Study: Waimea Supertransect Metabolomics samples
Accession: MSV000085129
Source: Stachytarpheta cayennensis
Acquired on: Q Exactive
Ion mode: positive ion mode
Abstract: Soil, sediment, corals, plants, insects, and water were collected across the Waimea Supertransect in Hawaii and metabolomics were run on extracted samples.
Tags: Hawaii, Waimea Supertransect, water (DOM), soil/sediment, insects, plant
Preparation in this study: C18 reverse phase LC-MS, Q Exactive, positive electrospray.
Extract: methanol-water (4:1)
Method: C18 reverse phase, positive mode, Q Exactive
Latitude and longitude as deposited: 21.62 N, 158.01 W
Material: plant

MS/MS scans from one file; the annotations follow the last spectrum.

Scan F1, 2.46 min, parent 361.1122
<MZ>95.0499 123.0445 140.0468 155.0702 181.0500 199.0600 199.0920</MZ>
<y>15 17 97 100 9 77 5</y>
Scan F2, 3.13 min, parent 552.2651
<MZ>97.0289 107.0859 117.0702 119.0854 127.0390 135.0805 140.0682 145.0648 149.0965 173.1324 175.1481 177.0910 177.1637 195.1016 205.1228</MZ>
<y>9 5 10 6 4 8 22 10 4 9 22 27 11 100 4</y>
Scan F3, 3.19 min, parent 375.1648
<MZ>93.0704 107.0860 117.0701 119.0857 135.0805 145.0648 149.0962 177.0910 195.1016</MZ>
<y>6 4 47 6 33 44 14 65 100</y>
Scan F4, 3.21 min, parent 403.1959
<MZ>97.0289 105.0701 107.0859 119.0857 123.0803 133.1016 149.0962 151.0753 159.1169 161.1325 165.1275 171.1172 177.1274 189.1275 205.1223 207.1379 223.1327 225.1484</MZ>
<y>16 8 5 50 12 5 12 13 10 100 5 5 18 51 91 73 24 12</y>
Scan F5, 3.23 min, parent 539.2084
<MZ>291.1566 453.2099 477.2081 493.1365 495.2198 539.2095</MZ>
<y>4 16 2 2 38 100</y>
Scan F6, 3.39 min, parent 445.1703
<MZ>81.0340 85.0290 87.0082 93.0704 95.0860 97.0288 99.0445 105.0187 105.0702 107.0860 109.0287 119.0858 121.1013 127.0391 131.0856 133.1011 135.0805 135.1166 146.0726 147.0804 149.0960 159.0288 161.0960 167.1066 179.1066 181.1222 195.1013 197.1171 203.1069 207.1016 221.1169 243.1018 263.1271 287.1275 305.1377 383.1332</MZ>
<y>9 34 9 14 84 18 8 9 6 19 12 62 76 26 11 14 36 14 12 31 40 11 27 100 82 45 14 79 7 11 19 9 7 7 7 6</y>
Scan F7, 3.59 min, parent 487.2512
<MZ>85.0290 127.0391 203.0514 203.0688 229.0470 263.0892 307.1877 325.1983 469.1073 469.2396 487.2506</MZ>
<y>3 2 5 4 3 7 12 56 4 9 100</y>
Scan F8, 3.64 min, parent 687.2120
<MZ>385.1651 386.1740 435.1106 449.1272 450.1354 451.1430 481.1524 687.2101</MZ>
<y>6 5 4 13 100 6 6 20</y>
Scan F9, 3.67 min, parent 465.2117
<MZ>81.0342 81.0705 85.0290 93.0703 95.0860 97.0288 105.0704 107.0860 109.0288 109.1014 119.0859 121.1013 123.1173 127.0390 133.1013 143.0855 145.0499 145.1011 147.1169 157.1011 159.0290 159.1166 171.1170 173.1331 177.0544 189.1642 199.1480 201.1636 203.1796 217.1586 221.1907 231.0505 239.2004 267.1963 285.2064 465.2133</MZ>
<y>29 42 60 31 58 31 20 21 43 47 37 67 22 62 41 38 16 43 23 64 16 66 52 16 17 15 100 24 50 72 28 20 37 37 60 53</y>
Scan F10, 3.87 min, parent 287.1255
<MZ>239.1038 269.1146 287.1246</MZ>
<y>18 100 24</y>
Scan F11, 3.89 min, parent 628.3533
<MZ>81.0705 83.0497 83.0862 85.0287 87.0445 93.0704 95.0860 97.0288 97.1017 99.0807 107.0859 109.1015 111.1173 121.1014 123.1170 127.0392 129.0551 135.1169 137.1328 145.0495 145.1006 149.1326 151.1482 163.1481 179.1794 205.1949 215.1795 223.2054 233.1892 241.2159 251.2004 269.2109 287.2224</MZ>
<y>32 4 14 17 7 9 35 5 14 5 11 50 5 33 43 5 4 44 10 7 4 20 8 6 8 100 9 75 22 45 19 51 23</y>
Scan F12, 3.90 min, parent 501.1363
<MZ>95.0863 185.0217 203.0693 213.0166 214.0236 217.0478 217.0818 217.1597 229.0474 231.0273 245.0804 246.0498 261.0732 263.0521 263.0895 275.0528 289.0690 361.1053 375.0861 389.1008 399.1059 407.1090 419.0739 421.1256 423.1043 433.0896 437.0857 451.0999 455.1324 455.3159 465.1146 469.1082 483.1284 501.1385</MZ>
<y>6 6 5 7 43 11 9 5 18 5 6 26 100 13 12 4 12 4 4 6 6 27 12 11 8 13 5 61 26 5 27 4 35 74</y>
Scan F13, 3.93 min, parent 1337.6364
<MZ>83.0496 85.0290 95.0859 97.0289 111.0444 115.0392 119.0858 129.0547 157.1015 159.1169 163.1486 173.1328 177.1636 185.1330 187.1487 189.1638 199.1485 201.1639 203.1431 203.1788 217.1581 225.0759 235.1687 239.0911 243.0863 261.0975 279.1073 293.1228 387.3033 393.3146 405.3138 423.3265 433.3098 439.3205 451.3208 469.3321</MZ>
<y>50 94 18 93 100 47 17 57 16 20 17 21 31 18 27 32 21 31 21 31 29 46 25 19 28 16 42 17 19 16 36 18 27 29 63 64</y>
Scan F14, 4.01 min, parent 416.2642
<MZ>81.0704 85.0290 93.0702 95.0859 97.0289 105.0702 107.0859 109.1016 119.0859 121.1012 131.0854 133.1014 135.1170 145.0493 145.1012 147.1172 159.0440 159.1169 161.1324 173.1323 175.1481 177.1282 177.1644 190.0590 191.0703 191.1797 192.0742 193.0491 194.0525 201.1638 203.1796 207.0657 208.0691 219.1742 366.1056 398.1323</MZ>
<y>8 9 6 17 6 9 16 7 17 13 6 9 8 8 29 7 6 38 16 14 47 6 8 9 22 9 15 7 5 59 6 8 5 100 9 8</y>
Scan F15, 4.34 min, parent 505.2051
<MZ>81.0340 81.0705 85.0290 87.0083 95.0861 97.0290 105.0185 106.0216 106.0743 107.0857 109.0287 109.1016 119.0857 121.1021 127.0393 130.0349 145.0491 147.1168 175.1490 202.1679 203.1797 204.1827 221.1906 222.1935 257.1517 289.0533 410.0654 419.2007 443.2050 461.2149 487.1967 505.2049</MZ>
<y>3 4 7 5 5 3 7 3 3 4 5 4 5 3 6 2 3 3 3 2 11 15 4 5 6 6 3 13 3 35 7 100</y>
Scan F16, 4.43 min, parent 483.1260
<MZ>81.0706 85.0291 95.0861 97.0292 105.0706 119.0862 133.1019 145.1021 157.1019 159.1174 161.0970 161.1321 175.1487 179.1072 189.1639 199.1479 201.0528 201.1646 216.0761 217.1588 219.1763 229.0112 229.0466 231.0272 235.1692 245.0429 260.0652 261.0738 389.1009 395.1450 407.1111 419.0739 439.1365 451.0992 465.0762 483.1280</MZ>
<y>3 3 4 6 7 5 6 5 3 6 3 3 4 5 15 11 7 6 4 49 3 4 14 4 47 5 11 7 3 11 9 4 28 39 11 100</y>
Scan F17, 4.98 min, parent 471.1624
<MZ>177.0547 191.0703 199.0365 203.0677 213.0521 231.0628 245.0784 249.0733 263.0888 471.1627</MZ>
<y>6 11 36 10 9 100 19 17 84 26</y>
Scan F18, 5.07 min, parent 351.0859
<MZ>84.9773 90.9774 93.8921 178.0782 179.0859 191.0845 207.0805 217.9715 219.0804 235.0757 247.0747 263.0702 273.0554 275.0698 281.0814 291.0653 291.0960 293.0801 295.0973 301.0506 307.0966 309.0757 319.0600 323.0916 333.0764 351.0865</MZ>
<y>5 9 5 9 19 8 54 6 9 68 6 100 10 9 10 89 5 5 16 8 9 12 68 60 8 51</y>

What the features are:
F1 (361.1122): Likely formula C15H20O10 ([M+H]+, ion C15H21O10+). Class: Tannins.
Ranked candidates for C15H20O10 [M+H]+: Benzoic acid + 1O, 2MeO, O-Hex, COc1cc(C(=O)OC2OC(CO)C(O)C(O)C2O)cc(OC)c1O: 0.29; Glucosyringic acid, COc1cc(C(=O)O)cc(OC)c1OC1OC(CO)C(O)C(O)C1O: 0.13; something else: 0.58
Annotated peaks: 95.0499 C6H7O+; 123.0445 C7H7O2+; 140.0468 C7H8O3+•; 155.0702 C8H11O3+; 181.0500 C9H9O4+; 199.0600 C9H11O5+
F2 (552.2651): Likely formula C24H38O13 ([M+NH4]+, ion C24H42NO13+).
Annotated peaks: 97.0289 C5H5O2+; 107.0859 C8H11+; 117.0702 C9H9+; 119.0854 C9H11+; 127.0390 C6H7O3+; 135.0805 C9H11O+; 145.0648 C10H9O+; 149.0965 C10H13O+; 173.1324 C13H17+; 175.1481 C13H19+; 177.0910 C11H13O2+; 177.1637 C13H21+; 195.1016 C11H15O3+; 205.1228 C13H17O2+
F3 (375.1648): Likely formula C17H26O9 ([M+H]+, ion C17H27O9+).
Annotated peaks: 93.0704 C7H9+; 107.0860 C8H11+; 117.0701 C9H9+; 119.0857 C9H11+; 135.0805 C9H11O+; 145.0648 C10H9O+; 149.0962 C10H13O+; 177.0910 C11H13O2+; 195.1016 C11H15O3+
F4 (403.1959): Ion formula C19H31O9+; adduct and structure open.
Annotated peaks: 97.0289 C5H5O2+; 105.0701 C8H9+; 107.0859 C8H11+; 119.0857 C9H11+; 123.0803 C8H11O+; 133.1016 C10H13+; 149.0962 C10H13O+; 151.0753 C9H11O2+; 159.1169 C12H15+; 161.1325 C12H17+; 165.1275 C11H17O+; 171.1172 C13H15+; 177.1274 C12H17O+; 189.1275 C13H17O+; 205.1223 C13H17O2+; 207.1379 C13H19O2+; 223.1327 C13H19O3+; 225.1484 C13H21O3+
F5 (539.2084): Likely formula C24H36O12 ([M+Na]+, ion C24H36NaO12+).
Annotated peaks: 291.1566 C15H24NaO4+; 453.2099 C21H34NaO9+ loss of C3H2O3; 495.2198 C23H36NaO10+ loss of CO2; 539.2095 precursor
F6 (445.1703): Likely formula C20H28O11 ([M+H]+, ion C20H29O11+).
Annotated peaks: 81.0340 C5H5O+; 85.0290 C4H5O2+; 87.0082 C3H3O3+; 93.0704 C7H9+; 95.0860 C7H11+; 97.0288 C5H5O2+; 99.0445 C5H7O2+; 105.0187 C3H5O4+; 105.0702 C8H9+; 107.0860 C8H11+; 109.0287 C6H5O2+; 119.0858 C9H11+; 121.1013 C9H13+; 127.0391 C6H7O3+; 131.0856 C10H11+; 133.1011 C10H13+; 135.0805 C9H11O+; 135.1166 C10H15+; 146.0726 C10H10O+•; 147.0804 C10H11O+; 149.0960 C10H13O+; 159.0288 C6H7O5+; 161.0960 C11H13O+; 167.1066 C10H15O2+; 179.1066 C11H15O2+; 181.1222 C11H17O2+; 195.1013 C11H15O3+; 197.1171 C11H17O3+; 203.1069 C13H15O2+; 207.1016 C12H15O3+; 221.1169 C13H17O3+; 243.1018 C15H15O3+; 287.1275 C17H19O4+; 383.1332 C18H23O9+ loss of C2H6O2
F7 (487.2512): Likely formula C22H40O10 ([M+Na]+, ion C22H40NaO10+).
Annotated peaks: 85.0290 C4H5O2+; 127.0391 C6H7O3+; 307.1877 C16H28NaO4+; 325.1983 C16H30NaO5+; 487.2506 precursor
F8 (687.2120): Ion C33H29F2N8O7+; neutral C33H28F2N8O7, RDBE 23; structure open.
F9 (465.2117): Ion formula probably C24H33O9+. This ion alone may not settle the call.
Annotated peaks: 81.0342 C5H5O+; 81.0705 C6H9+; 85.0290 C4H5O2+; 93.0703 C7H9+; 95.0860 C7H11+; 97.0288 C5H5O2+; 105.0704 C8H9+; 107.0860 C8H11+; 109.0288 C6H5O2+; 109.1014 C8H13+; 119.0859 C9H11+; 121.1013 C9H13+; 123.1173 C9H15+; 127.0390 C6H7O3+; 133.1013 C10H13+; 143.0855 C11H11+; 145.0499 C6H9O4+; 145.1011 C11H13+; 147.1169 C11H15+; 157.1011 C12H13+; 159.0290 C6H7O5+; 159.1166 C12H15+; 171.1170 C13H15+; 173.1331 C13H17+; 177.0544 C10H9O3+; 189.1642 C14H21+; 199.1480 C15H19+; 201.1636 C15H21+; 203.1796 C15H23+; 217.1586 C15H21O+; 221.1907 C15H25O+; 231.0505 C9H11O7+; 239.2004 C15H27O2+; 267.1963 C16H27O3+; 285.2064 C16H29O4+; 465.2133 precursor
F10 (287.1255): Likely formula C15H20O4 ([M+Na]+, ion C15H20NaO4+).
Annotated peaks: 239.1038 C14H16NaO2+ loss of CH4O2; 269.1146 C15H18NaO3+ loss of H2O; 287.1246 precursor
F11 (628.3533): Likely formula C28H50O14 ([M+NH4]+, ion C28H54NO14+).
Ranked candidates for C28H50O14 [M+NH4]+: O=C(CCCCCCCCCCCCCCC(=O)OC1OC(CO)C(O)C(O)C1O)OC1OC(CO)C(O)C(O)C1O (in silico): 0.09; O=C(O)CCCCCCCCCCCCCCC(=O)OC1OC(CO)C(O)C(O)C1OC1OC(CO)C(O)C(O)C1O (in silico): 0.03; something else: 0.88
Annotated peaks: 81.0705 C6H9+; 83.0497 C5H7O+; 83.0862 C6H11+; 85.0287 C4H5O2+; 87.0445 C4H7O2+; 93.0704 C7H9+; 95.0860 C7H11+; 97.0288 C5H5O2+; 97.1017 C7H13+; 99.0807 C6H11O+; 107.0859 C8H11+; 109.1015 C8H13+; 111.1173 C8H15+; 121.1014 C9H13+; 123.1170 C9H15+; 127.0392 C6H7O3+; 129.0551 C6H9O3+; 135.1169 C10H15+; 137.1328 C10H17+; 145.0495 C6H9O4+; 145.1006 C11H13+; 149.1326 C11H17+; 151.1482 C11H19+; 163.1481 C12H19+; 179.1794 C13H23+; 205.1949 C15H25+; 215.1795 C16H23+; 223.2054 C15H27O+; 241.2159 C15H29O2+; 251.2004 C16H27O2+; 269.2109 C16H29O3+; 287.2224 C16H31O4+
F12 (501.1363): Ion formula C23H26NaO11+; adduct and structure open. This ion alone may not settle the call.
Annotated peaks: 95.0863 C7H11+; 185.0217 C9H6NaO3+; 213.0166 C10H6NaO4+; 214.0236 C10H7NaO4+•; 217.0478 C10H10NaO4+; 217.1597 C15H21O+; 229.0474 C11H10NaO4+; 231.0273 C10H8NaO5+; 245.0804 C14H13O4+; 246.0498 C11H11NaO5+•; 261.0732 C12H14NaO5+; 263.0895 C12H16NaO5+; 275.0528 C12H12NaO6+; 289.0690 C13H14NaO6+; 361.1053 C20H18NaO5+; 375.0861 C22H15O6+; 399.1059 C19H20NaO8+; 421.1256 C22H22NaO7+ loss of CH4O4; 455.1324 C22H24NaO9+ loss of CH2O2; 483.1284 C23H24NaO10+ loss of H2O; 501.1385 precursor
F13 (1337.6364): Ion formula C63H101O30+; adduct and structure open.
Annotated peaks: 83.0496 C5H7O+; 85.0290 C4H5O2+; 95.0859 C7H11+; 97.0289 C5H5O2+; 111.0444 C6H7O2+; 115.0392 C5H7O3+; 119.0858 C9H11+; 129.0547 C6H9O3+; 157.1015 C12H13+; 159.1169 C12H15+; 163.1486 C12H19+; 173.1328 C13H17+; 177.1636 C13H21+; 185.1330 C14H17+; 187.1487 C14H19+; 189.1638 C14H21+; 199.1485 C15H19+; 201.1639 C15H21+; 203.1431 C14H19O+; 217.1581 C15H21O+; 225.0759 C11H13O5+; 235.1687 C15H23O2+; 239.0911 C12H15O5+; 243.0863 C11H15O6+; 261.0975 C11H17O7+; 279.1073 C11H19O8+; 293.1228 C12H21O8+; 423.3265 C29H43O2+; 433.3098 C30H41O2+; 439.3205 C29H43O3+; 451.3208 C30H43O3+; 469.3321 C30H45O4+
F14 (416.2642): Likely formula C21H34O7 ([M+NH4]+, ion C21H38NO7+).
Annotated peaks: 81.0704 C6H9+; 85.0290 C4H5O2+; 93.0702 C7H9+; 95.0859 C7H11+; 97.0289 C5H5O2+; 105.0702 C8H9+; 107.0859 C8H11+; 109.1016 C8H13+; 119.0859 C9H11+; 121.1012 C9H13+; 131.0854 C10H11+; 133.1014 C10H13+; 135.1170 C10H15+; 145.0493 C6H9O4+; 145.1012 C11H13+; 147.1172 C11H15+; 159.0440 C10H7O2+; 159.1169 C12H15+; 161.1324 C12H17+; 173.1323 C13H17+; 175.1481 C13H19+; 177.1282 C12H17O+; 177.1644 C13H21+; 191.0703 C11H11O3+; 191.1797 C14H23+; 193.0491 C10H9O4+; 201.1638 C15H21+; 203.1796 C15H23+; 207.0657 C11H11O4+; 219.1742 C15H23O+
F15 (505.2051): Likely formula C24H34O10 ([M+Na]+, ion C24H34NaO10+).
Annotated peaks: 81.0340 C5H5O+; 81.0705 C6H9+; 85.0290 C4H5O2+; 87.0083 C3H3O3+; 95.0861 C7H11+; 97.0290 C5H5O2+; 105.0185 C3H5O4+; 107.0857 C8H11+; 109.0287 C6H5O2+; 109.1016 C8H13+; 119.0857 C9H11+; 121.1021 C9H13+; 127.0393 C6H7O3+; 145.0491 C6H9O4+; 147.1168 C11H15+; 175.1490 C13H19+; 203.1797 C15H23+; 221.1906 C15H25O+; 257.1517 C15H22NaO2+; 289.0533 C9H14NaO9+; 443.2050 C23H32NaO7+ loss of CH2O3; 461.2149 C23H34NaO8+ loss of CO2; 505.2049 precursor
F16 (483.1260): Likely formula C23H24O10 ([M+Na]+, ion C23H24NaO10+).
Annotated peaks: 81.0706 C6H9+; 85.0291 C4H5O2+; 95.0861 C7H11+; 97.0292 C5H5O2+; 105.0706 C8H9+; 119.0862 C9H11+; 133.1019 C10H13+; 145.1021 C11H13+; 157.1019 C12H13+; 159.1174 C12H15+; 161.0970 C11H13O+; 161.1321 C12H17+; 175.1487 C13H19+; 179.1072 C11H15O2+; 199.1479 C15H19+; 201.0528 C10H10NaO3+; 201.1646 C15H21+; 217.1588 C15H21O+; 229.0112 C10H6NaO5+; 231.0272 C10H8NaO5+; 245.0429 C11H10NaO5+; 260.0652 C12H13NaO5+•; 261.0738 C12H14NaO5+; 389.1009 C21H18NaO6+ loss of C2H6O4; 407.1111 C21H20NaO7+ loss of C2H4O3; 439.1365 C22H24NaO8+ loss of CO2; 483.1280 precursor
F17 (471.1624): Likely formula C23H28O9 ([M+Na]+, ion C23H28NaO9+).
Annotated peaks: 177.0547 C10H9O3+; 191.0703 C11H11O3+; 199.0365 C10H8NaO3+; 203.0677 C10H12NaO3+; 213.0521 C11H10NaO3+; 231.0628 C11H12NaO4+; 245.0784 C12H14NaO4+; 249.0733 C11H14NaO5+; 263.0888 C12H16NaO5+; 471.1627 precursor
F18 (351.0859): Ion formula C20H15O6+; adduct and structure open.
Ranked candidates: prismatomerin, COC(=O)C1=COC2OC3C(=Cc4ccc(O)cc4)C(=O)OC34C=CC1C24 as [M+H-H2O]+: 0.07; COC(=O)c1coc2c1C(=O)C(=O)c1c-2ccc2c1C=CC(=O)C2(C)C as [M+H]+: 0.04; something else: 0.89
Annotated peaks: 179.0859 C14H11+; 207.0805 C15H11O+; 219.0804 C16H11O+; 235.0757 C16H11O2+; 263.0702 C17H11O3+ loss of C3H4O3; 275.0698 C18H11O3+ loss of C2H4O3; 281.0814 C17H13O4+ loss of C3H2O2; 291.0653 C18H11O4+ loss of C2H4O2; 295.0973 C18H15O4+ loss of C2O2; 307.0966 C19H15O4+ loss of CO2; 309.0757 C18H13O5+ loss of C2H2O; 319.0600 C19H11O5+ loss of CH4O; 323.0916 C19H15O5+ loss of CO; 333.0764 C20H13O5+ loss of H2O; 351.0865 precursor
